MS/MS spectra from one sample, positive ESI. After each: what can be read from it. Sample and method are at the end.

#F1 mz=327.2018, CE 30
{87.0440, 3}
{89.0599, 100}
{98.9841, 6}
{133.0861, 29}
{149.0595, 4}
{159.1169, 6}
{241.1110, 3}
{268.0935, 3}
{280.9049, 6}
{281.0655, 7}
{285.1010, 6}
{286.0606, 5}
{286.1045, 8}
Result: C14H30O8, seen as [M+H]+; assigned to heptaethylene glycol, OCCOCCOCCOCCOCCOCCOCCO. Likely class: Organooxygen compounds.
Annotated peaks: 89.0599 = C4H9O2+ (*CCOCCO); 133.0861 = C6H13O3+ (*CCOCCOCCO); 159.1169 = C12H15+ (C2H16O8 lost)
Ranked candidates for C14H30O8 [M+H]+: heptaethylene glycol, OCCOCCOCCOCCOCCOCCOCCO: 95%; other: 5%

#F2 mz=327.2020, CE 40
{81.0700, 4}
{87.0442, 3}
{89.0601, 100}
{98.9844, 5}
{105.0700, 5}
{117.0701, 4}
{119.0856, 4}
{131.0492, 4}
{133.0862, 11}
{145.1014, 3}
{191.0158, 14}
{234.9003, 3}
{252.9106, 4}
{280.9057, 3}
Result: C14H30O8, seen as [M+H]+; assigned to heptaethylene glycol, OCCOCCOCCOCCOCCOCCOCCO. Likely class: Organooxygen compounds.
Annotated peaks: 89.0601 = C4H9O2+ (*CCOCCO); 105.0700 = C8H9+; 131.0492 = C9H7O+ (C5H24O7 lost); 133.0862 = C6H13O3+ (*CCOCCOCCO)
Ranked candidates for C14H30O8 [M+H]+: heptaethylene glycol, OCCOCCOCCOCCOCCOCCOCCO: 94%; other: 6%

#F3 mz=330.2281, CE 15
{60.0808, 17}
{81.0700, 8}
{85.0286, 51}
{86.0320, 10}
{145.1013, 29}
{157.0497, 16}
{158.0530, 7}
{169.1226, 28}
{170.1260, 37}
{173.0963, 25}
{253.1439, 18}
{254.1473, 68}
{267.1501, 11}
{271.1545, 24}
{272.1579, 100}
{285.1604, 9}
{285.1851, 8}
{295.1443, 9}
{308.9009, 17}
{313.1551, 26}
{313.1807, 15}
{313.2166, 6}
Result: [M+H]+ of CAR 10:1;O, C17H31NO5 (rule-based lipid annotation).
Annotated peaks: 60.0808 = C3H10N+; 81.0700 = C6H9+; 85.0286 = C4H5O2+; 145.1013 = C11H13+ (C6H19NO5 lost); 157.0497 = C7H9O4+ (C10H23NO lost); 169.1226 = C10H17O2+ (C7H15NO3 lost); 173.0963 = C12H13O+ (C5H19NO4 lost); 253.1439 = C14H21O4+ (C3H11NO lost); 271.1545 = C14H23O5+ (C3H9N lost)

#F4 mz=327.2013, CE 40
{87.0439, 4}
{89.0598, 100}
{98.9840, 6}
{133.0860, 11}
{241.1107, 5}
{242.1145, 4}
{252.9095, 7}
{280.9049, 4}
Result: C14H30O8, seen as [M+H]+; assigned to heptaethylene glycol, OCCOCCOCCOCCOCCOCCOCCO. Likely class: Organooxygen compounds.
Annotated peaks: 89.0598 = C4H9O2+ (*CCOCCO); 133.0860 = C6H13O3+ (*CCOCCOCCO)
Ranked candidates for C14H30O8 [M+H]+: heptaethylene glycol, OCCOCCOCCOCCOCCOCCOCCO: 96%; other: 4%

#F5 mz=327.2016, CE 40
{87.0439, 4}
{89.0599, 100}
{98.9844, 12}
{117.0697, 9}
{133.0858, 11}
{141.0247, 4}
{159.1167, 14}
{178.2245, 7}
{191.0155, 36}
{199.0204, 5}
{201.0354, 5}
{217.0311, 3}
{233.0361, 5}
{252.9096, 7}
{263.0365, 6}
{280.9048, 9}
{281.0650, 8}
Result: [M+H]+ of C14H30O8: heptaethylene glycol, OCCOCCOCCOCCOCCOCCOCCO, or an isomer much like it.
Annotated peaks: 89.0599 = C4H9O2+; 117.0697 = C9H9+; 133.0858 = C6H13O3+ (C8H18O5 lost); 159.1167 = C12H15+ (C2H16O8 lost)
Ranked candidates for C14H30O8 [M+H]+: heptaethylene glycol, OCCOCCOCCOCCOCCOCCOCCO: 44%; other: 56%

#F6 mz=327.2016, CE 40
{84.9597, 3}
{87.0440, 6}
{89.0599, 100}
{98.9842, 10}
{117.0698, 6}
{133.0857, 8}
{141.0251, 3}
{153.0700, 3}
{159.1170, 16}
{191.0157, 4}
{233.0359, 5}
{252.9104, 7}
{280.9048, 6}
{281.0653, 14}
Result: C14H30O8, seen as [M+H]+; assigned to heptaethylene glycol, OCCOCCOCCOCCOCCOCCOCCO. Likely class: Organooxygen compounds.
Annotated peaks: 87.0440 = C4H7O2+; 89.0599 = C4H9O2+ (*CCOCCO); 117.0698 = C9H9+; 133.0857 = C6H13O3+ (*CCOCCOCCO); 159.1170 = C12H15+ (C2H16O8 lost)
Ranked candidates for C14H30O8 [M+H]+: heptaethylene glycol, OCCOCCOCCOCCOCCOCCOCCO: 94%; other: 6%

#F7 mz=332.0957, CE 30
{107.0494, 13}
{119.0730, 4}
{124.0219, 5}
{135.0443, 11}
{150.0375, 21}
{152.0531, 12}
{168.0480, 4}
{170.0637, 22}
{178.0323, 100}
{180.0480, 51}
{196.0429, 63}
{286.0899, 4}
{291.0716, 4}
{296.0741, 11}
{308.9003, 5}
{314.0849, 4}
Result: Ion C17H18NO4S+, likely [M+H]+ of C17H17NO4S; structure open. Likely class: Benzothiazepines.
Annotated peaks: 107.0494 = C7H7O+; 124.0219 = C6H6NS+; 135.0443 = C8H7O2+ (C9H11NO2S lost); 150.0375 = C8H8NS+ (C9H10O4 lost); 152.0531 = C8H10NS+ (C9H8O4 lost); 170.0637 = C8H12NOS+ (C9H6O3 lost); 178.0323 = C9H8NOS+ (C8H10O3 lost); 180.0480 = C9H10NOS+ (C8H8O3 lost); 196.0429 = C9H10NO2S+ (C8H8O2 lost); 296.0741 = C17H14NO2S+ (2 H2O lost); 314.0849 = C17H16NO3S+ (H2O lost)
Ranked candidates for C17H17NO4S [M+H]+: O=C1C(O)C(c2ccc(O)cc2)Sc2ccccc2N1CCO (in silico): 19%; O=C1C(O)C(c2ccccc2O)Sc2ccccc2N1CCO (in silico): 3%; other: 78%

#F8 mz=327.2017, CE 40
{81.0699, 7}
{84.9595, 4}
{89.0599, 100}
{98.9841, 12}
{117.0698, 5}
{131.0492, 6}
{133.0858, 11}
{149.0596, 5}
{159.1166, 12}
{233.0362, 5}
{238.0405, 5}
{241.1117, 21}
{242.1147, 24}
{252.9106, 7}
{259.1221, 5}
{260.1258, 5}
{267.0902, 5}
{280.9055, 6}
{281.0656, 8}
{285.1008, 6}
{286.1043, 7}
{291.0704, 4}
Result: C14H30O8, seen as [M+H]+; assigned to heptaethylene glycol, OCCOCCOCCOCCOCCOCCOCCO. Likely class: Organooxygen compounds.
Annotated peaks: 81.0699 = C6H9+; 89.0599 = C4H9O2+ (*CCOCCO); 117.0698 = C9H9+; 131.0492 = C9H7O+ (C5H24O7 lost); 133.0858 = C6H13O3+ (*CCOCCOCCO); 149.0596 = C9H9O2+ (C5H22O6 lost); 159.1166 = C12H15+ (C2H16O8 lost)
Ranked candidates for C14H30O8 [M+H]+: heptaethylene glycol, OCCOCCOCCOCCOCCOCCOCCO: 100%; other: 0%

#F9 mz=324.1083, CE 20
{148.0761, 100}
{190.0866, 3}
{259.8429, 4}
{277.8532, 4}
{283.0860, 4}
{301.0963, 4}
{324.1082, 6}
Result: Ion C15H18NO7+, likely [M+H]+ of C15H17NO7; structure open.
Annotated peaks: 148.0761 = C9H10NO+ (C6H8O6 lost); 324.1082 = C15H18NO7+ (precursor)

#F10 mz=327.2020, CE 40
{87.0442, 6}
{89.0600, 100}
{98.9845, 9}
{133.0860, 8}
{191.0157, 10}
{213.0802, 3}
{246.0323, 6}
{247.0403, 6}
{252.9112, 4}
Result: C14H30O8, seen as [M+H]+; assigned to heptaethylene glycol, OCCOCCOCCOCCOCCOCCOCCO. Likely class: Organooxygen compounds.
Annotated peaks: 87.0442 = C4H7O2+; 89.0600 = C4H9O2+ (*CCOCCO); 133.0860 = C6H13O3+ (*CCOCCOCCO)
Ranked candidates for C14H30O8 [M+H]+: heptaethylene glycol, OCCOCCOCCOCCOCCOCCOCCO: 94%; other: 6%

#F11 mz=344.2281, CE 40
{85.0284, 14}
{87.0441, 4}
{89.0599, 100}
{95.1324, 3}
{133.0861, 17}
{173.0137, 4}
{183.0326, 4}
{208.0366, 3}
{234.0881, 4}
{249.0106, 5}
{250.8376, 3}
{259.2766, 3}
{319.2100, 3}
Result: C14H30O8, seen as [M+NH4]+; assigned to heptaethylene glycol, OCCOCCOCCOCCOCCOCCOCCO. Likely class: Organooxygen compounds.
Annotated peaks: 85.0284 = C4H5O2+; 87.0441 = C4H7O2+; 89.0599 = C4H9O2+ (*CCOCCO); 133.0861 = C6H13O3+ (*CCOCCOCCO)
Ranked candidates for C14H30O8 [M+NH4]+: heptaethylene glycol, OCCOCCOCCOCCOCCOCCOCCO: 94%; other: 6%

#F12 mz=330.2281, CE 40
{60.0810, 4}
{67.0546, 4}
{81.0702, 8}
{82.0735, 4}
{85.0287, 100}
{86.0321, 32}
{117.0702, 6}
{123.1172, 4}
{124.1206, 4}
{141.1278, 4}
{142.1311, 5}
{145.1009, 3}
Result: Level 3: CAR 10:1;O | C17H31NO5 | [M+H]+. Only the carbons, unsaturation and extra oxygens of the chain are known.
Annotated peaks: 60.0810 = C3H10N+; 81.0702 = C6H9+; 85.0287 = C4H5O2+; 117.0702 = C9H9+; 123.1172 = C9H15+; 141.1278 = C9H17O+ (C8H15NO4 lost)

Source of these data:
Source given for the study: Homo sapiens
Dataset: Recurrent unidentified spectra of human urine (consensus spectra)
